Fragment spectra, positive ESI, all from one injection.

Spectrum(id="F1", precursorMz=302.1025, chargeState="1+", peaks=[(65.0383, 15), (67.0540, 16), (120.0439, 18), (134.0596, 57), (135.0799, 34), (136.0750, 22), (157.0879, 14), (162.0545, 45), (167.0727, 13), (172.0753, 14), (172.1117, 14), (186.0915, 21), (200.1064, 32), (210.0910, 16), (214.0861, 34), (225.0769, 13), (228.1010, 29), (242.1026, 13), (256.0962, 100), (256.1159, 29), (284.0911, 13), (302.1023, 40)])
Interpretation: The ion is C16H16NO5+. Elutes at 7.2 min. CE 35.
Peak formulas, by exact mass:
302.1023 C16H16NO5+ (precursor)
284.0911 C16H14NO4+ (loss of H2O)
256.0962 C15H14NO3+ (loss of CH2O2)
228.1010 C14H14NO2+ (loss of C2H2O3)
225.0769 C14H11NO2+•
214.0861 C13H12NO2+ (loss of C3H4O3)
210.0910 C14H12NO+ (loss of C2H4O4)
200.1064 C13H14NO+ (loss of C3H2O4)
186.0915 C12H12NO+ (loss of C4H4O4)
172.1117 C12H14N+ (loss of C4H2O5)
172.0753 C11H10NO+ (loss of C5H6O4)
167.0727 C12H9N+•
162.0545 C9H8NO2+ (loss of C7H8O3)
157.0879 C11H11N+•
136.0750 C8H10NO+ (loss of C8H6O4)
135.0799 C9H11O+ (loss of C7H5NO4)
134.0596 C8H8NO+ (loss of C8H8O4)
120.0439 C7H6NO+ (loss of C9H10O4)
67.0540 C5H7+
65.0383 C5H5+

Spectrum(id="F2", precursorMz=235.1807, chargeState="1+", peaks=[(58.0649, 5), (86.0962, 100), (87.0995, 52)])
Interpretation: Ion C14H23N2O+, likely [M+H]+ of C14H22N2O; structure open. Elutes at 7.2 min. CE 35.
Peak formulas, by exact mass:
86.0962 C5H12N+ (loss of C9H11NO)
58.0649 C3H8N+ (loss of C11H15NO)

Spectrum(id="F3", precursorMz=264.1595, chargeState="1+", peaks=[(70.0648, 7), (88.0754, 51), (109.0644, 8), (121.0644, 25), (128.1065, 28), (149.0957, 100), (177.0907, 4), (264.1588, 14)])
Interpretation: The ion is C15H22NO3+. Elutes at 7.4 min. CE 35.
Peak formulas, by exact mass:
264.1588 C15H22NO3+ (precursor)
149.0957 C10H13O+ (loss of C5H9NO2)
128.1065 C7H14NO+ (loss of C8H8O2)
121.0644 C8H9O+ (loss of C7H13NO2)
109.0644 C7H9O+ (loss of C8H13NO2)
88.0754 C4H10NO+ (loss of C11H12O2)
70.0648 C4H8N+ (loss of C11H14O3)

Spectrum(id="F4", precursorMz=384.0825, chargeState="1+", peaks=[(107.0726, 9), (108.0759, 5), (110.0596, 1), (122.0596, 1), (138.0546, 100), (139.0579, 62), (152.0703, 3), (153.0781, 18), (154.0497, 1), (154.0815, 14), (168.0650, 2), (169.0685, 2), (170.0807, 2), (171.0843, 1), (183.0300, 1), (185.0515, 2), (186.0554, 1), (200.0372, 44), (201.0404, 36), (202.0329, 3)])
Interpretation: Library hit: Pantoprazole; C16H15F2N3O4S; [M+H]+; COc1ccnc(CS(=O)c2nc3ccc(OC(F)F)cc3[nH]2)c1OC. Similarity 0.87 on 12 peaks. Elutes at 7.4 min. CE 35.
Peak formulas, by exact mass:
201.0404 C9H9F2NS+•
185.0515 C8H7F2N2O+ from *c1nc2ccc(OC(F)F)cc2[nH]1
152.0703 C8H10NO2+ from *Cc1nccc(OC)c1OC
138.0546 C7H8NO2+ from *c1nccc(OC)c1OC
122.0596 C7H8NO+

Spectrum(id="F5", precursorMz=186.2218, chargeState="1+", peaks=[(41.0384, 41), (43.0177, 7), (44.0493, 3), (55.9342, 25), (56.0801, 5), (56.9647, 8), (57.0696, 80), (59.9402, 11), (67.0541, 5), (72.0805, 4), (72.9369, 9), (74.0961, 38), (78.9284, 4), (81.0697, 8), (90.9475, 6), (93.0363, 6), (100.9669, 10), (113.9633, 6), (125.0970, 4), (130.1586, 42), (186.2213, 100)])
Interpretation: The ion is C12H28N+. Elutes at 7.4 min. CE 35.
Peak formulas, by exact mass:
186.2213 C12H28N+ (precursor)
130.1586 C8H20N+ (loss of C4H8)
74.0961 C4H12N+ (loss of C8H16)
72.0805 C4H10N+ (loss of C8H18)
57.0696 C4H9+ (loss of C8H19N)
44.0493 C2H6N+ (loss of C10H22)
41.0384 C3H5+ (loss of C9H23N)

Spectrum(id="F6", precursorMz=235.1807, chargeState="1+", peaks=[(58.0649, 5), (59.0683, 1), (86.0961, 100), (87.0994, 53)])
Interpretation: Ion C14H23N2O+, likely [M+H]+ of C14H22N2O; structure open. Class: Benzene and substituted derivatives. Elutes at 7.3 min. CE 35.
Peak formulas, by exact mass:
86.0961 C5H12N+ (loss of C9H11NO)
58.0649 C3H8N+ (loss of C11H15NO)

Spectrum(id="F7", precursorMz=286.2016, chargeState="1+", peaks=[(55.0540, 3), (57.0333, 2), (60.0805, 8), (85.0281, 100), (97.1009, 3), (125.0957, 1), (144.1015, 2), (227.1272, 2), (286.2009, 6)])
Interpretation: The ion is C15H28NO4+. Elutes at 7.2 min. CE 35.
Peak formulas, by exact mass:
286.2009 C15H28NO4+ (precursor)
85.0281 C4H5O2+
60.0805 C3H10N+

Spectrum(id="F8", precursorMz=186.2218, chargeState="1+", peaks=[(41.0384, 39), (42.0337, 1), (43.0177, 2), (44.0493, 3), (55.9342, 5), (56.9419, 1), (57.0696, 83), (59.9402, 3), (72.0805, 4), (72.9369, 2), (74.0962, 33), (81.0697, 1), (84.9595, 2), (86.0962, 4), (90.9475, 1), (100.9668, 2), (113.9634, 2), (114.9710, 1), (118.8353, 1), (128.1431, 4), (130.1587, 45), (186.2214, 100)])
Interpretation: The ion is C12H28N+. Class: Organonitrogen compounds. Elutes at 7.2 min. CE 35.
Peak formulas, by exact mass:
186.2214 C12H28N+ (precursor)
130.1587 C8H20N+ (loss of C4H8)
128.1431 C8H18N+ (loss of C4H10)
86.0962 C5H12N+ (loss of C7H16)
74.0962 C4H12N+ (loss of C8H16)
72.0805 C4H10N+ (loss of C8H18)
57.0696 C4H9+ (loss of C8H19N)
44.0493 C2H6N+ (loss of C10H22)
41.0384 C3H5+ (loss of C9H23N)

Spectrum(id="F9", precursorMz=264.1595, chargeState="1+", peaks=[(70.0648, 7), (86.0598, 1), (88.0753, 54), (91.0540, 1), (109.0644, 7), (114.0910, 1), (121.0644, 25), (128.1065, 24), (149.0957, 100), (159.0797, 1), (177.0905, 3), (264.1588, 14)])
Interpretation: The ion is C15H22NO3+. Elutes at 7.4 min. CE 35.
Peak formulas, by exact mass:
264.1588 C15H22NO3+ (precursor)
149.0957 C10H13O+ (loss of C5H9NO2)
128.1065 C7H14NO+ (loss of C8H8O2)
121.0644 C8H9O+ (loss of C7H13NO2)
109.0644 C7H9O+ (loss of C8H13NO2)
88.0753 C4H10NO+ (loss of C11H12O2)
70.0648 C4H8N+ (loss of C11H14O3)

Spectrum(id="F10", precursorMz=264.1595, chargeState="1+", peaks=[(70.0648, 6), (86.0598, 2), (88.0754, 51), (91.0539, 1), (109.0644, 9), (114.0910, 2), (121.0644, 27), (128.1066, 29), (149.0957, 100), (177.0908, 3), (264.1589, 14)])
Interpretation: Ion C15H22NO3+, likely [M+H]+ of C15H21NO3; structure open. Class: Organooxygen compounds. Elutes at 7.2 min. CE 35.
Peak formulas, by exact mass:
264.1589 C15H22NO3+ (precursor)
149.0957 C10H13O+ (loss of C5H9NO2)
128.1066 C7H14NO+ (loss of C8H8O2)
121.0644 C8H9O+ (loss of C7H13NO2)
109.0644 C7H9O+ (loss of C8H13NO2)
88.0754 C4H10NO+ (loss of C11H12O2)
70.0648 C4H8N+ (loss of C11H14O3)
Candidates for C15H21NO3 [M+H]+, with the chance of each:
0.49 1-(4-methoxyphenyl)-2-methyl-2-morpholin-4-ylpropan-1-one, COc1ccc(C(=O)C(C)(C)N2CCOCC2)cc1
0.26 1-(3-methoxyphenyl)-2-methyl-2-morpholin-4-ylpropan-1-one, COc1cccc(C(=O)C(C)(C)N2CCOCC2)c1
0.25 other

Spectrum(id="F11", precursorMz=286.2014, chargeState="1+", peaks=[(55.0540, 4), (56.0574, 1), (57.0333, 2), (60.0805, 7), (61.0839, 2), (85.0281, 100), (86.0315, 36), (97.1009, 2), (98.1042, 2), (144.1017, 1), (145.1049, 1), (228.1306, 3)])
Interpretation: [M+H]+ of CAR 8:1, C15H27NO4 (rule-based lipid annotation). Double-bond position and branching are not determined. Elutes at 7.2 min. CE 35.
Peak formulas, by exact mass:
85.0281 C4H5O2+
60.0805 C3H10N+

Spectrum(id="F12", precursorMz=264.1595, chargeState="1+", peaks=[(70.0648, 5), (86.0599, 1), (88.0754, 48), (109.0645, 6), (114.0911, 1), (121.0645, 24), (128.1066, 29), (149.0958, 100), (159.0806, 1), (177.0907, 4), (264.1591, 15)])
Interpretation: The ion is C15H22NO3+. Elutes at 7.3 min. CE 35.
Peak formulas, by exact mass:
264.1591 C15H22NO3+ (precursor)
149.0958 C10H13O+ (loss of C5H9NO2)
128.1066 C7H14NO+ (loss of C8H8O2)
121.0645 C8H9O+ (loss of C7H13NO2)
109.0645 C7H9O+ (loss of C8H13NO2)
88.0754 C4H10NO+ (loss of C11H12O2)
70.0648 C4H8N+ (loss of C11H14O3)

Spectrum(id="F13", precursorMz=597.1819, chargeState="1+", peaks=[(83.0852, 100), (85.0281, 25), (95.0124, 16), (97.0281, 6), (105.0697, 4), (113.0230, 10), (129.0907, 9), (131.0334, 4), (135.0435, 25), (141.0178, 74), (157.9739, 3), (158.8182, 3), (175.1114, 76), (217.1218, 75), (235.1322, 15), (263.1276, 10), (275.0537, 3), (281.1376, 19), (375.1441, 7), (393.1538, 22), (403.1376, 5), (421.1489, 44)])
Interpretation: Best ion formula, uncertain: C27H33O15+. Elutes at 7.4 min. CE 35.
Peak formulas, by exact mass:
421.1489 C21H25O9+ (loss of C6H8O6)
403.1376 C21H23O8+ (loss of C6H10O7)
393.1538 C20H25O8+
281.1376 C15H21O5+
263.1276 C15H19O4+
235.1322 C14H19O3+
217.1218 C14H17O2+
175.1114 C12H15O+
141.0178 C6H5O4+
135.0435 C8H7O2+
131.0334 C5H7O4+
129.0907 C7H13O2+
113.0230 C5H5O3+
105.0697 C8H9+
97.0281 C5H5O2+
95.0124 C5H3O2+
85.0281 C4H5O2+
83.0852 C6H11+

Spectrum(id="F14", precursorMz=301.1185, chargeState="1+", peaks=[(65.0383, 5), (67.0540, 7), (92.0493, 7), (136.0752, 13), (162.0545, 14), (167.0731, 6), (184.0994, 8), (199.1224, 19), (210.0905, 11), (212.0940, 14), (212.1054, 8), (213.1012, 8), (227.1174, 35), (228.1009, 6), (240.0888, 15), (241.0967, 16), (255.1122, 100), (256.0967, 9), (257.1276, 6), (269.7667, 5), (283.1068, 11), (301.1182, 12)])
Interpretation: Ion C16H17N2O4+, likely [M+H]+ of C16H16N2O4; structure open. Elutes at 7.3 min. CE 35.
Peak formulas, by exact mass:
301.1182 C16H17N2O4+ (precursor)
283.1068 C16H15N2O3+ (loss of H2O)
257.1276 C15H17N2O2+ (loss of CO2)
256.0967 C15H14NO3+ (loss of CH3NO)
255.1122 C15H15N2O2+ (loss of CH2O2)
241.0967 C14H13N2O2+ (loss of C2H4O2)
240.0888 C14H12N2O2+•
228.1009 C14H14NO2+ (loss of C2H3NO2)
227.1174 C14H15N2O+ (loss of C2H2O3)
213.1012 C13H13N2O+ (loss of C3H4O3)
212.1054 C14H14NO+ (loss of C2H3NO3)
212.0940 C13H12N2O+•
210.0905 C14H12NO+ (loss of C2H5NO3)
199.1224 C13H15N2+ (loss of C3H2O4)
162.0545 C9H8NO2+ (loss of C7H9NO2)
136.0752 C8H10NO+ (loss of C8H7NO3)
92.0493 C6H6N+
67.0540 C5H7+
65.0383 C5H5+

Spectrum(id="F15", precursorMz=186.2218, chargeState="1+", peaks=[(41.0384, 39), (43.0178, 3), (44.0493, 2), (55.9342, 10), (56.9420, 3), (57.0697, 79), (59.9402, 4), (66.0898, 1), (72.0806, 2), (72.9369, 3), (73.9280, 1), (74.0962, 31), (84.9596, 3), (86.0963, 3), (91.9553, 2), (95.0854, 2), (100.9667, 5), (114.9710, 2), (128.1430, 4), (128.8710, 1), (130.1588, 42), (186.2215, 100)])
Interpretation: The ion is C12H28N+. Elutes at 7.3 min. CE 35.
Peak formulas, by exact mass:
186.2215 C12H28N+ (precursor)
130.1588 C8H20N+ (loss of C4H8)
128.1430 C8H18N+ (loss of C4H10)
86.0963 C5H12N+ (loss of C7H16)
74.0962 C4H12N+ (loss of C8H16)
57.0697 C4H9+ (loss of C8H19N)
41.0384 C3H5+ (loss of C9H23N)

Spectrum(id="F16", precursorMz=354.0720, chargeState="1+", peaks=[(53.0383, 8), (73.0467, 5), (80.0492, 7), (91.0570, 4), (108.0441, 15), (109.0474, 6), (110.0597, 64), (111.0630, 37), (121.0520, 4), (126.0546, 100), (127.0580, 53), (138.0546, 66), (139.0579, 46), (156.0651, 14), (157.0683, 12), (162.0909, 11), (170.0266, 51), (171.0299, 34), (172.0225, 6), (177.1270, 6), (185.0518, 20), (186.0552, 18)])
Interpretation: 4'-O-Demethyl pantoprazole sulfide, COc1c(CSc2nc3ccc(OC(F)F)cc3[nH]2)[nH]ccc1=O or a close isomer (C15H13F2N3O3S, [M+H]+). Elutes at 7.5 min. CE 35.
Peak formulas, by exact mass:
185.0518 C8H7F2N2O+ (loss of C7H7NO2S)
170.0266 C7H8NO2S+ (loss of C8H6F2N2O)
162.0909 C10H12NO+ (loss of C5H2F2N2O2S)
138.0546 C7H8NO2+
127.0580 C7H11S+
126.0546 C6H8NO2+
110.0597 C6H8NO+
108.0441 C6H6NO+
80.0492 C5H6N+
53.0383 C4H5+
Candidates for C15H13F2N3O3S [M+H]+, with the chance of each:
0.30 4'-O-Demethyl pantoprazole sulfide, COc1c(CSc2nc3ccc(OC(F)F)cc3[nH]2)[nH]ccc1=O
0.70 other

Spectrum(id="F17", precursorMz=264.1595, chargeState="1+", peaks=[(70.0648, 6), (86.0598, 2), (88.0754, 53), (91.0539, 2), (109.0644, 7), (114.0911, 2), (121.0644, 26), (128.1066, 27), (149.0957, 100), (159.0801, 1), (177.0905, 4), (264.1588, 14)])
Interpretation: Ion C15H22NO3+, likely [M+H]+ of C15H21NO3; structure open. Elutes at 7.2 min. CE 35.
Peak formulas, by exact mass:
264.1588 C15H22NO3+ (precursor)
177.0905 C11H13O2+ (loss of C4H9NO)
149.0957 C10H13O+ (loss of C5H9NO2)
128.1066 C7H14NO+ (loss of C8H8O2)
121.0644 C8H9O+ (loss of C7H13NO2)
109.0644 C7H9O+ (loss of C8H13NO2)
88.0754 C4H10NO+ (loss of C11H12O2)
70.0648 C4H8N+ (loss of C11H14O3)
Candidates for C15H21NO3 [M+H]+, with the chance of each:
0.49 1-(4-methoxyphenyl)-2-methyl-2-morpholin-4-ylpropan-1-one, COc1ccc(C(=O)C(C)(C)N2CCOCC2)cc1
0.26 1-(3-methoxyphenyl)-2-methyl-2-morpholin-4-ylpropan-1-one, COc1cccc(C(=O)C(C)(C)N2CCOCC2)c1
0.25 other

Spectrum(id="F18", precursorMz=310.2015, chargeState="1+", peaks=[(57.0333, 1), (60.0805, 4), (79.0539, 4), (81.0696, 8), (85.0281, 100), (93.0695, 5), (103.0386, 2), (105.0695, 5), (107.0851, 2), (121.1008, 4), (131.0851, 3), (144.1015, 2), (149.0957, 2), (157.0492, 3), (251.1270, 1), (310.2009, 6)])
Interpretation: acylcarnitine; CAR 10:3; C17H27NO4; [M+H]+. Elutes at 7.4 min. CE 35.
Peak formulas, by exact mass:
310.2009 C17H28NO4+ (precursor)
121.1008 C9H13+ (loss of C8H15NO4)
105.0695 C8H9+
93.0695 C7H9+
85.0281 C4H5O2+
81.0696 C6H9+
79.0539 C6H7+
60.0805 C3H10N+

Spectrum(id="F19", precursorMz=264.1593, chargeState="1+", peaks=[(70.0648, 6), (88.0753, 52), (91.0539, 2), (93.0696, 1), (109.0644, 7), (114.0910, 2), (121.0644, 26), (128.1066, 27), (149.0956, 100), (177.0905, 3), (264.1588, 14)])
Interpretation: The ion is C15H22NO3+. Elutes at 7.6 min. CE 35.
Peak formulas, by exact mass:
264.1588 C15H22NO3+ (precursor)
149.0956 C10H13O+ (loss of C5H9NO2)
128.1066 C7H14NO+ (loss of C8H8O2)
121.0644 C8H9O+ (loss of C7H13NO2)
109.0644 C7H9O+ (loss of C8H13NO2)
88.0753 C4H10NO+ (loss of C11H12O2)
70.0648 C4H8N+ (loss of C11H14O3)

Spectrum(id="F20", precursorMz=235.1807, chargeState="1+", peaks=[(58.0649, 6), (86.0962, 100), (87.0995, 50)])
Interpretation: Ion C14H23N2O+, likely [M+H]+ of C14H22N2O; structure open. Elutes at 7.4 min. CE 35.
Peak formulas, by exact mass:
86.0962 C5H12N+ (loss of C9H11NO)
58.0649 C3H8N+ (loss of C11H15NO)

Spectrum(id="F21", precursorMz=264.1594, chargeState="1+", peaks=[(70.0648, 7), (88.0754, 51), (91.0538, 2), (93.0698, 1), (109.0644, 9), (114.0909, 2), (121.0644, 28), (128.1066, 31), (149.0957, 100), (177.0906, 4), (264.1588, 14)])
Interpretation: The ion is C15H22NO3+. Class: Organooxygen compounds. Elutes at 7.3 min. CE 35.
Peak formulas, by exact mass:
264.1588 C15H22NO3+ (precursor)
149.0957 C10H13O+ (loss of C5H9NO2)
128.1066 C7H14NO+ (loss of C8H8O2)
121.0644 C8H9O+ (loss of C7H13NO2)
109.0644 C7H9O+ (loss of C8H13NO2)
88.0754 C4H10NO+ (loss of C11H12O2)
70.0648 C4H8N+ (loss of C11H14O3)

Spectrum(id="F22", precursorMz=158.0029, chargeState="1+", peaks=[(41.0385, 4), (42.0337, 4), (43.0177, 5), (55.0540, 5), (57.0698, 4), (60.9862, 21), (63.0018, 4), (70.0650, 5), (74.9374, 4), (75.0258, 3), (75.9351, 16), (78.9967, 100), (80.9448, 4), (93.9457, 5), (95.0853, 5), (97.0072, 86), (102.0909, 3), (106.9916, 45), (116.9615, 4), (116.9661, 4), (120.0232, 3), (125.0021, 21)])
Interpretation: No annotation. Elutes at 7.2 min. CE 35.

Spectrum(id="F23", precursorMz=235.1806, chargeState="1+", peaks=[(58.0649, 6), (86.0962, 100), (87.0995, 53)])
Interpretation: Ion C14H23N2O+, likely [M+H]+ of C14H22N2O; structure open. Elutes at 7.5 min. CE 35.
Peak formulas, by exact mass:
86.0962 C5H12N+ (loss of C9H11NO)
58.0649 C3H8N+ (loss of C11H15NO)

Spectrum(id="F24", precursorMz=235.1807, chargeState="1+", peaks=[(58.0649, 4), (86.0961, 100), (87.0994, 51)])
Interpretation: Ion C14H23N2O+, likely [M+H]+ of C14H22N2O; structure open. Class: Benzene and substituted derivatives. Elutes at 7.3 min. CE 35.
Peak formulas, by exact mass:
86.0961 C5H12N+ (loss of C9H11NO)
58.0649 C3H8N+ (loss of C11H15NO)

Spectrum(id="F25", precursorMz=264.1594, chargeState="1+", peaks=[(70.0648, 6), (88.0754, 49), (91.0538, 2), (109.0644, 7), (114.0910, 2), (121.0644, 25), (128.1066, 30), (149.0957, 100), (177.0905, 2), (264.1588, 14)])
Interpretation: The ion is C15H22NO3+. Elutes at 7.5 min. CE 35.
Peak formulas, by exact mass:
264.1588 C15H22NO3+ (precursor)
149.0957 C10H13O+ (loss of C5H9NO2)
128.1066 C7H14NO+ (loss of C8H8O2)
121.0644 C8H9O+ (loss of C7H13NO2)
109.0644 C7H9O+ (loss of C8H13NO2)
88.0754 C4H10NO+ (loss of C11H12O2)
70.0648 C4H8N+ (loss of C11H14O3)

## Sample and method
Organism: Homo sapiens
Acquired on: Thermo Orbitrap Fusion Lumos Tribrid
Clinical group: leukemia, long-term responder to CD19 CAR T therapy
Time: day 28 after CAR T infusion
Method: reversed-phase positive
Treatment: CD19 CAR T cell therapy
Material: bone marrow serum
Sample metadata: sample source: Bone marrow serum
Data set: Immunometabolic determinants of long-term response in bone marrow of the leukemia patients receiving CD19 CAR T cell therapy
